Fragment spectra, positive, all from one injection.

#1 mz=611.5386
70.0660,33 [C4H8N+]  81.0704,2  83.0862,3  97.1016,2  115.0869,100 [C5H11N2O+]  116.0710,10 [C5H10NO2+]  133.0969,4 [C5H13N2O2+]  141.0659,2 [C6H9N2O2+]  237.2213,5 [C16H29O+]  333.2895,9 [C21H37N2O+]  351.3001,18 [C21H39N2O2+]  352.2841,11 [C21H38NO3+]  357.3107,3 [C20H41N2O3+]  369.3103,14 [C21H41N2O3+]
Annotation: Level 3: related to the [M+H]+ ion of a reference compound, CCCCCCCCCCCCCCC(=O)OC(CCCCCCC)CCCCCCC(=O)NC(CCCN)C(=O)O, with +CH2 (+14.0157 Da). So [M+H]+ of C36H70N2O5. Reads as one more CH2 (methylated form or homolog). Treat the relationship as a lead only. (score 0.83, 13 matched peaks). Retention time: 79.7 min.

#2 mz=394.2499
54.0801,1  54.9166,1  57.9133,1  70.0007,1  91.8838,3  142.0768,1  238.0976,5 [C14H12N3O+]  320.2506,2  334.2272,31 [C22H28N3+]  352.2357,2  362.2221,100 [C23H28N3O+]  379.2624,3  380.2324,30 [C23H30N3O2+]
Annotation: C24H32N3O2+ fits the precursor and fragments; [M+H]+ of C24H31N3O2. Structure not assigned. Retention time: 79.7 min.

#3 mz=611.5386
70.0660,31 [C4H8N+]  91.8836,3  97.1017,2  115.0869,100 [C5H11N2O+]  116.0709,8 [C5H10NO2+]  133.0972,4 [C5H13N2O2+]  141.0660,3 [C6H9N2O2+]  159.0763,3 [C6H11N2O3+]  333.2894,8 [C21H37N2O+]  351.3001,20 [C21H39N2O2+]  352.2846,8 [C21H38NO3+]  357.3138,3 [C20H41N2O3+]  369.3109,8 [C21H41N2O3+]  387.3209,3 [C21H43N2O4+]
Annotation: Level 3: related to the [M+H]+ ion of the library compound, CCCCCCCCCCCCCCC(=O)OC(CCCCCCC)CCCCCCC(=O)NC(CCCN)C(=O)O, with +CH2 (+14.0157 Da). Likely C36H70N2O5, observed as [M+H]+. Most simply one more CH2 (methylated form or homolog), position undetermined. The link is tentative. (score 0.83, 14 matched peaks). Retention time: 79.7 min.

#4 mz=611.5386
70.0660,35 [C4H8N+]  83.0861,2  115.0869,100 [C5H11N2O+]  116.0708,8 [C5H10NO2+]  133.0973,6 [C5H13N2O2+]  141.0658,2 [C6H9N2O2+]  159.0765,2 [C6H11N2O3+]  237.2211,2 [C16H29O+]  305.2958,2  333.2888,6  351.2997,16 [C21H39N2O2+]  352.2839,9 [C21H38NO3+]  357.3112,3 [C20H41N2O3+]  369.3114,10 [C21H41N2O3+]
Annotation: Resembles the [M+H]+ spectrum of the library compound (CCCCCCCCCCCCCCC(=O)OC(CCCCCCC)CCCCCCC(=O)NC(CCCN)C(=O)O, m/z 597.5201); the precursor differs by +CH2. Ion C36H71N2O5+, neutral C36H70N2O5. Probably one more CH2 (methylated form or homolog); the site is not known. Treat the relationship as a lead only. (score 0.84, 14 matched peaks). Retention time: 79.7 min.

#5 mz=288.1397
59.0501,11 [C3H7O+]  62.0610,7 [C2H8NO+]  178.0774,2  179.0855,6 [C14H11+]  183.0603,1  184.0689,2  199.0917,100 [C14H12F+]  200.1008,1  202.1024,3  228.1188,1  256.1131,4 [C16H15FNO+]  288.1393,16 [C17H19FNO2+ precursor]
Annotation: Ion formula C17H19FNO2+; adduct and structure open. Retention time: 79.7 min.

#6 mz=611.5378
70.0660,31 [C4H8N+]  97.1018,3  115.0869,100 [C5H11N2O+]  116.0710,8 [C5H10NO2+]  133.0972,3 [C5H13N2O2+]  141.0658,2 [C6H9N2O2+]  159.0767,3 [C6H11N2O3+]  237.2211,4 [C16H29O+]  333.2897,9 [C21H37N2O+]  351.3004,18 [C21H39N2O2+]  352.2844,9 [C21H38NO3+]  357.3080,4  369.3103,14 [C21H41N2O3+]  387.3199,2
Annotation: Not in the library, but it fragments like a known compound (CCCCCCCCCCCCCCC(=O)OC(CCCCCCC)CCCCCCC(=O)NC(CCCN)C(=O)O) offset by +14.0157 = +CH2. So [M+H]+ of C36H70N2O5. Reads as one more CH2 (methylated form or homolog). The scaffold is a hypothesis. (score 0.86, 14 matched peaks). Retention time: 79.7 min.

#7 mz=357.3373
57.0709,100 [C4H9+]  69.0708,52 [C5H9+]  71.0863,94 [C5H11+]  81.0706,43 [C6H9+]  83.0863,65 [C6H11+]  85.1018,52 [C6H13+]  95.0861,49 [C7H11+]  97.1017,61 [C7H13+]  111.1171,26 [C8H15+]  121.1013,35 [C9H13+]  135.1168,45 [C10H15+]  149.1325,31 [C11H17+]  163.1479,27 [C12H19+]  303.3046,26 [C22H39+]
Annotation: Ion C22H45O3+, likely [M+H]+ of C22H44O3; structure open. Retention time: 79.8 min.

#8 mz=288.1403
59.0502,12 [C3H7O+]  62.0611,6 [C2H8NO+]  179.0857,7 [C14H11+]  183.0604,2  184.0674,3  199.0917,100 [C14H12F+]  200.0994,2  202.1017,2  256.1127,5 [C16H15FNO+]  288.1394,16 [C17H19FNO2+ precursor]
Annotation: Ion formula C17H19FNO2+; adduct and structure open. Retention time: 79.8 min.

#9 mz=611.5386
70.0660,33 [C4H8N+]  83.0863,2  115.0869,100 [C5H11N2O+]  116.0708,9 [C5H10NO2+]  133.0974,4 [C5H13N2O2+]  141.0657,2 [C6H9N2O2+]  159.0764,3 [C6H11N2O3+]  237.2212,3 [C16H29O+]  333.2902,7 [C21H37N2O+]  351.2999,18 [C21H39N2O2+]  352.2850,10 [C21H38NO3+]  357.3117,3 [C20H41N2O3+]  369.3112,9 [C21H41N2O3+]  387.3225,3 [C21H43N2O4+]
Annotation: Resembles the [M+H]+ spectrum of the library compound (CCCCCCCCCCCCCCC(=O)OC(CCCCCCC)CCCCCCC(=O)NC(CCCN)C(=O)O, m/z 597.5201); the precursor differs by +CH2. Formula C36H70N2O5, [M+H]+. Probably one more CH2 (methylated form or homolog); the site is not known. The formula is firmer than the structure. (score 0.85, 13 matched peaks). Retention time: 79.8 min.

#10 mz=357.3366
57.0708,100 [C4H9+]  69.0707,52 [C5H9+]  71.0863,88 [C5H11+]  81.0706,38 [C6H9+]  83.0862,65 [C6H11+]  85.1019,58 [C6H13+]  95.0860,58 [C7H11+]  97.1016,58 [C7H13+]  109.1014,30 [C8H13+]  121.1013,39 [C9H13+]  135.1169,49 [C10H15+]  139.1117,30 [C9H15O+]  149.1320,37 [C11H17+]  153.1273,27 [C10H17O+]
Annotation: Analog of 16-hydroxypalmitic acid (O=C(O)CCCCCCCCCCCCCCCO); mass difference +84.0939, +C6H12. That gives C22H44O3 ([M+H]+). Likely change: C6H12 more (longer chain). The link is tentative. Retention time: 79.8 min.

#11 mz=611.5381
70.0660,35 [C4H8N+]  95.0858,2  115.0869,100 [C5H11N2O+]  116.0709,8 [C5H10NO2+]  133.0973,4 [C5H13N2O2+]  141.0652,3 [C6H9N2O2+]  159.0763,3 [C6H11N2O3+]  237.2207,4 [C16H29O+]  305.2964,2  333.2883,8  351.3002,16 [C21H39N2O2+]  352.2845,8 [C21H38NO3+]  357.3104,3 [C20H41N2O3+]  369.3105,10 [C21H41N2O3+]
Annotation: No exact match. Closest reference: a known compound, CCCCCCCCCCCCCCC(=O)OC(CCCCCCC)CCCCCCC(=O)NC(CCCN)C(=O)O ([M+H]+ 597.5201), shifted by +14.0157 (+CH2). That gives C36H70N2O5 ([M+H]+). Suggests one more CH2 (methylated form or homolog). The link is tentative. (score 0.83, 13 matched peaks). Retention time: 79.8 min.

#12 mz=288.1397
59.0501,13 [C3H7O+]  62.0610,7 [C2H8NO+]  91.8765,1  112.0715,1  178.0765,1  179.0853,7 [C14H11+]  184.0678,2  197.0761,2  199.0916,100 [C14H12F+]  202.1028,3  228.1185,1  256.1123,5  288.1397,13 [C17H19FNO2+ precursor]
Annotation: Ion formula C17H19FNO2+; adduct and structure open. Retention time: 79.8 min.

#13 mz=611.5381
70.0660,35 [C4H8N+]  97.1015,3  115.0869,100 [C5H11N2O+]  116.0711,10 [C5H10NO2+]  133.0972,5 [C5H13N2O2+]  141.0660,3 [C6H9N2O2+]  159.0763,3 [C6H11N2O3+]  237.2214,4 [C16H29O+]  333.2921,7 [C21H37N2O+]  351.3015,15 [C21H39N2O2+]  352.2836,9 [C21H38NO3+]  357.3097,4  369.3114,10 [C21H41N2O3+]  387.3205,3 [C21H43N2O4+]
Annotation: Level 3: related to the [M+H]+ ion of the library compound, CCCCCCCCCCCCCCC(=O)OC(CCCCCCC)CCCCCCC(=O)NC(CCCN)C(=O)O, with +CH2 (+14.0157 Da). So [M+H]+ of C36H70N2O5. Likely change: one more CH2 (methylated form or homolog). The formula is firmer than the structure. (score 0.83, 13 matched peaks). Retention time: 79.8 min.

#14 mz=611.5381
70.0660,30 [C4H8N+]  83.0862,3  115.0869,100 [C5H11N2O+]  116.0708,9 [C5H10NO2+]  133.0972,5 [C5H13N2O2+]  141.0653,3 [C6H9N2O2+]  159.0761,2 [C6H11N2O3+]  237.2212,3 [C16H29O+]  333.2888,8  351.3006,19 [C21H39N2O2+]  352.2842,10 [C21H38NO3+]  357.3103,5 [C20H41N2O3+]  369.3090,9  387.3203,2
Annotation: Level 3: related to the [M+H]+ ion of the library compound, CCCCCCCCCCCCCCC(=O)OC(CCCCCCC)CCCCCCC(=O)NC(CCCN)C(=O)O, with +CH2 (+14.0157 Da). So [M+H]+ of C36H70N2O5. Probably one more CH2 (methylated form or homolog); the site is not known. The formula is firmer than the structure. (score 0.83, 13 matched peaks). Retention time: 79.8 min.

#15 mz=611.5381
70.0659,33 [C4H8N+]  81.0702,2  91.8766,3  97.1016,2  115.0868,100 [C5H11N2O+]  116.0708,10 [C5H10NO2+]  133.0972,4 [C5H13N2O2+]  141.0660,4 [C6H9N2O2+]  159.0765,3 [C6H11N2O3+]  333.2903,7 [C21H37N2O+]  351.3000,19 [C21H39N2O2+]  352.2840,10 [C21H38NO3+]  357.3106,4 [C20H41N2O3+]  369.3104,12 [C21H41N2O3+]
Annotation: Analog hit: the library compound | CCCCCCCCCCCCCCC(=O)OC(CCCCCCC)CCCCCCC(=O)NC(CCCN)C(=O)O | [M+H]+ | delta +14.0157 | +CH2. That gives C36H70N2O5 ([M+H]+). Suggests one more CH2 (methylated form or homolog). Treat the relationship as a lead only. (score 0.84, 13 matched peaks). Retention time: 79.9 min.

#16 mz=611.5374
70.0660,34 [C4H8N+]  83.0861,2  97.0764,2  115.0868,100 [C5H11N2O+]  116.0709,9 [C5H10NO2+]  133.0967,4 [C5H13N2O2+]  141.0656,3 [C6H9N2O2+]  159.0768,2 [C6H11N2O3+]  237.2212,3 [C16H29O+]  333.2892,8 [C21H37N2O+]  351.3000,16 [C21H39N2O2+]  352.2843,8 [C21H38NO3+]  357.3116,3 [C20H41N2O3+]  369.3107,9 [C21H41N2O3+]
Annotation: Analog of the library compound (CCCCCCCCCCCCCCC(=O)OC(CCCCCCC)CCCCCCC(=O)NC(CCCN)C(=O)O); mass difference +14.0157, +CH2. Ion C36H71N2O5+, neutral C36H70N2O5. Reads as one more CH2 (methylated form or homolog). Treat the relationship as a lead only. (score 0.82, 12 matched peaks). Retention time: 79.9 min.

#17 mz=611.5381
70.0660,36 [C4H8N+]  83.0863,2  97.1018,2  115.0869,100 [C5H11N2O+]  116.0709,11 [C5H10NO2+]  133.0969,5 [C5H13N2O2+]  159.0763,2 [C6H11N2O3+]  237.2209,3 [C16H29O+]  333.2893,8 [C21H37N2O+]  351.3001,16 [C21H39N2O2+]  352.2845,9 [C21H38NO3+]  357.3114,3 [C20H41N2O3+]  369.3113,9 [C21H41N2O3+]  387.3214,2 [C21H43N2O4+]
Annotation: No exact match. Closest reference: a known compound, CCCCCCCCCCCCCCC(=O)OC(CCCCCCC)CCCCCCC(=O)NC(CCCN)C(=O)O ([M+H]+ 597.5201), shifted by +14.0157 (+CH2). Ion C36H71N2O5+, neutral C36H70N2O5. Likely change: one more CH2 (methylated form or homolog). The scaffold is a hypothesis. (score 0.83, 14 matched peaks). Retention time: 79.9 min.

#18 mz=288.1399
56.8927,1  59.0501,22 [C3H7O+]  62.0610,8 [C2H8NO+]  179.0856,8 [C14H11+]  184.0679,3  197.0754,2  199.0916,100 [C14H12F+]  202.1027,6 [C13H13FN+]  228.1185,2  256.1129,7 [C16H15FNO+]  288.1387,13 [C17H19FNO2+ precursor]
Annotation: Ion formula C17H19FNO2+; adduct and structure open. Retention time: 79.9 min.

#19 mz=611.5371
70.0660,38 [C4H8N+]  83.0862,2  97.1016,3  115.0869,100 [C5H11N2O+]  116.0711,9 [C5H10NO2+]  133.0971,3 [C5H13N2O2+]  141.0660,2 [C6H9N2O2+]  159.0764,2 [C6H11N2O3+]  237.2207,3 [C16H29O+]  333.2896,7 [C21H37N2O+]  351.2998,14 [C21H39N2O2+]  352.2835,9 [C21H38NO3+]  357.3105,2 [C20H41N2O3+]  369.3114,8 [C21H41N2O3+]
Annotation: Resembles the [M+H]+ spectrum of a known compound (CCCCCCCCCCCCCCC(=O)OC(CCCCCCC)CCCCCCC(=O)NC(CCCN)C(=O)O, m/z 597.5201); the precursor differs by +CH2. Formula C36H70N2O5, [M+H]+. Probably one more CH2 (methylated form or homolog); the site is not known. Treat the relationship as a lead only. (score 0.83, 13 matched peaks). Retention time: 79.9 min.

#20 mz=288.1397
59.0501,28 [C3H7O+]  62.0610,8 [C2H8NO+]  101.8497,1  120.0466,1  150.0994,1  159.0988,1  178.0781,1  179.0849,10 [C14H11+]  185.0790,1  199.0916,100 [C14H12F+]  202.1024,8 [C13H13FN+]  228.1180,3  256.1138,6 [C16H15FNO+]  288.1399,12 [C17H19FNO2+ precursor]
Annotation: Ion formula C17H19FNO2+; adduct and structure open. Retention time: 79.9 min.

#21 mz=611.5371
70.0660,32 [C4H8N+]  83.0861,3  115.0868,100 [C5H11N2O+]  116.0708,8 [C5H10NO2+]  133.0969,4 [C5H13N2O2+]  159.0763,2 [C6H11N2O3+]  237.2207,3 [C16H29O+]  309.2886,2  333.2892,9 [C21H37N2O+]  351.3007,20 [C21H39N2O2+]  352.2832,9  357.3099,5  369.3112,11 [C21H41N2O3+]  387.3222,3 [C21H43N2O4+]
Annotation: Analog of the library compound (CCCCCCCCCCCCCCC(=O)OC(CCCCCCC)CCCCCCC(=O)NC(CCCN)C(=O)O); mass difference +14.0157, +CH2. So [M+H]+ of C36H70N2O5. Most simply one more CH2 (methylated form or homolog), position undetermined. The link is tentative. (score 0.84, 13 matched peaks). Retention time: 80.0 min.

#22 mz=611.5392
70.0660,32 [C4H8N+]  83.0860,2  97.1016,2  115.0868,100 [C5H11N2O+]  116.0708,9 [C5H10NO2+]  133.0972,3 [C5H13N2O2+]  159.0763,3 [C6H11N2O3+]  237.2210,3 [C16H29O+]  333.2890,9 [C21H37N2O+]  351.3002,16 [C21H39N2O2+]  352.2838,10 [C21H38NO3+]  357.3119,4 [C20H41N2O3+]  369.3105,9 [C21H41N2O3+]  387.3223,2 [C21H43N2O4+]
Annotation: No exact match. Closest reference: a known compound, CCCCCCCCCCCCCCC(=O)OC(CCCCCCC)CCCCCCC(=O)NC(CCCN)C(=O)O ([M+H]+ 597.5201), shifted by +14.0157 (+CH2). Formula C36H70N2O5, [M+H]+. Suggests one more CH2 (methylated form or homolog). The link is tentative. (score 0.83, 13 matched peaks). Retention time: 80.0 min.

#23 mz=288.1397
59.0501,25 [C3H7O+]  62.0611,7 [C2H8NO+]  92.9135,1  178.0775,2  179.0859,8 [C14H11+]  183.0597,1  184.0682,2  193.0897,2  197.0756,2  199.0917,100 [C14H12F+]  202.1024,4  228.1185,2  256.1133,7 [C16H15FNO+]  288.1391,14 [C17H19FNO2+ precursor]
Annotation: Ion formula C17H19FNO2+; adduct and structure open. Likely class: Benzene and substituted derivatives. Retention time: 80.0 min.

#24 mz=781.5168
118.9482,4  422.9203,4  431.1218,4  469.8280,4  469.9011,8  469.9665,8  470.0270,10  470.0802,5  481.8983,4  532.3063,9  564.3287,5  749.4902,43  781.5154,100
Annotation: No confident match or formula. Retention time: 80.0 min.

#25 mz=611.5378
70.0660,30 [C4H8N+]  81.0706,3  115.0869,100 [C5H11N2O+]  116.0710,8 [C5H10NO2+]  133.0976,5 [C5H13N2O2+]  141.0640,2  159.0760,2 [C6H11N2O3+]  237.2210,2 [C16H29O+]  333.2894,8 [C21H37N2O+]  351.2997,23 [C21H39N2O2+]  352.2852,9 [C21H38NO3+]  357.3113,6 [C20H41N2O3+]  369.3108,16 [C21H41N2O3+]  387.3218,3 [C21H43N2O4+]
Annotation: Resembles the [M+H]+ spectrum of a known compound (CCCCCCCCCCCCCCC(=O)OC(CCCCCCC)CCCCCCC(=O)NC(CCCN)C(=O)O, m/z 597.5201); the precursor differs by +CH2. Formula C36H70N2O5, [M+H]+. Suggests one more CH2 (methylated form or homolog). Treat the relationship as a lead only. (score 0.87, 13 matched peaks). Retention time: 80.0 min.

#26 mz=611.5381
70.0660,29 [C4H8N+]  89.9009,3  97.1015,5  111.1164,3  115.0869,100 [C5H11N2O+]  116.0708,9 [C5H10NO2+]  133.0969,3 [C5H13N2O2+]  141.0147,3  262.0730,4  333.2903,7 [C21H37N2O+]  351.3006,23 [C21H39N2O2+]  352.2826,15  369.3087,13  566.8938,3
Annotation: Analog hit: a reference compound | CCCCCCCCCCCCCCC(=O)OC(CCCCCCC)CCCCCCC(=O)NC(CCCN)C(=O)O | [M+H]+ | delta +14.0157 | +CH2. Likely C36H70N2O5, observed as [M+H]+. Treat the relationship as a lead only. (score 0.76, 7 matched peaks). Retention time: 80.0 min.

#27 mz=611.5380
70.0660,31 [C4H8N+]  83.0862,2  115.0869,100 [C5H11N2O+]  116.0710,8 [C5H10NO2+]  133.0973,3 [C5H13N2O2+]  141.0661,2 [C6H9N2O2+]  159.0764,2 [C6H11N2O3+]  237.2210,3 [C16H29O+]  333.2910,7 [C21H37N2O+]  351.3001,20 [C21H39N2O2+]  352.2842,9 [C21H38NO3+]  357.3118,4 [C20H41N2O3+]  369.3099,10  377.8244,2
Annotation: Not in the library, but it fragments like a known compound (CCCCCCCCCCCCCCC(=O)OC(CCCCCCC)CCCCCCC(=O)NC(CCCN)C(=O)O) offset by +14.0157 = +CH2. That gives C36H70N2O5 ([M+H]+). Reads as one more CH2 (methylated form or homolog). Treat the relationship as a lead only. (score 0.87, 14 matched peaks). Retention time: 80.1 min.

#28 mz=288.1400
59.0501,12 [C3H7O+]  62.0609,6 [C2H8NO+]  127.9520,1  178.0780,2  179.0854,8 [C14H11+]  184.0684,3  199.0916,100 [C14H12F+]  202.1028,3  228.1183,2  256.1120,6  288.1391,15 [C17H19FNO2+ precursor]
Annotation: Ion formula C17H19FNO2+; adduct and structure open. Retention time: 80.1 min.

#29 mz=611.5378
70.0660,30 [C4H8N+]  115.0869,100 [C5H11N2O+]  116.0711,7 [C5H10NO2+]  133.0975,5 [C5H13N2O2+]  141.0659,3 [C6H9N2O2+]  159.0757,2  237.2200,3  305.2943,2  333.2900,8 [C21H37N2O+]  351.3004,21 [C21H39N2O2+]  352.2845,8 [C21H38NO3+]  357.3109,4 [C20H41N2O3+]  369.3107,14 [C21H41N2O3+]  387.3203,2
Annotation: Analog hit: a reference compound | CCCCCCCCCCCCCCC(=O)OC(CCCCCCC)CCCCCCC(=O)NC(CCCN)C(=O)O | [M+H]+ | delta +14.0157 | +CH2. That gives C36H70N2O5 ([M+H]+). Suggests one more CH2 (methylated form or homolog). Treat the relationship as a lead only. Retention time: 80.1 min.

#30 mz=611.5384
70.0660,39 [C4H8N+]  83.0865,3  91.8838,3  97.1014,2  115.0869,100 [C5H11N2O+]  116.0710,9 [C5H10NO2+]  121.1019,2  133.0969,4 [C5H13N2O2+]  141.0657,3 [C6H9N2O2+]  333.2898,6 [C21H37N2O+]  351.3004,12 [C21H39N2O2+]  352.2864,7 [C21H38NO3+]  357.3104,3 [C20H41N2O3+]  369.3115,10 [C21H41N2O3+]
Annotation: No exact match. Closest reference: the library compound, CCCCCCCCCCCCCCC(=O)OC(CCCCCCC)CCCCCCC(=O)NC(CCCN)C(=O)O ([M+H]+ 597.5201), shifted by +14.0157 (+CH2). Formula C36H70N2O5, [M+H]+. Reads as one more CH2 (methylated form or homolog). The link is tentative. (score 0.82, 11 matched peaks). Retention time: 80.1 min.

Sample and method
Organism: Streptomyces coelicolor
Acquired on: Diones UltiMate 3000
Preparation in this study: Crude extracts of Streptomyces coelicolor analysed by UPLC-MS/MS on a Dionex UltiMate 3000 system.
Data set: Streptomyces data August 2019
Accession: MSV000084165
